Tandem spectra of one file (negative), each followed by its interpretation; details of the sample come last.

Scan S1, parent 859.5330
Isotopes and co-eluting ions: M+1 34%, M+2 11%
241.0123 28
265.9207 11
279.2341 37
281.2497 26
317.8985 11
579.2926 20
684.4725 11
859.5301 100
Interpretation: Level 3: PI 18:1_18:2 | C45H81O13P | [M-H]-. Elutes at 530 s. Collision energy 30.
Fragment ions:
241.0123 C6H10O8P-
579.2926 C27H48O11P-
684.4725 C38H69O8P-•
859.5301 C45H80O13P- (precursor)

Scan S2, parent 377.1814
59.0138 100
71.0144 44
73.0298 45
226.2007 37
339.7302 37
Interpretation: Ion formula C17H29O9-; adduct and structure open. Elutes at 531 s. Collision energy 30.
Fragment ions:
59.0138 C2H3O2-
71.0144 C3H3O2-
73.0298 C3H5O2-

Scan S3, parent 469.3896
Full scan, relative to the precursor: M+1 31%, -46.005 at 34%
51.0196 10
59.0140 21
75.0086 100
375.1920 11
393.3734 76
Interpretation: The ion is best explained as C28H53O5-. Elutes at 530 s. Collision energy 30.
Fragment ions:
59.0140 C2H3O2-
75.0086 C2H3O3-
393.3734 C26H49O2- (loss of C2H4O3)

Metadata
Sample origin: Caenorhabditis elegans
MS platform: Thermo Orbitrap ID-X Tribrid
Study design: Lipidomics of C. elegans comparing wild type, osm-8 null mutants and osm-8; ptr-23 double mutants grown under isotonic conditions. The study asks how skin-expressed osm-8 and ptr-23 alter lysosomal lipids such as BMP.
Time: day 1 adult
Method: negative mode lipidomics, C18
Genotype: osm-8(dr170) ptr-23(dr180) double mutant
Material: whole worms (day 1 adults)
Medium: NGM plates with OP50, 51 mM NaCl
Title: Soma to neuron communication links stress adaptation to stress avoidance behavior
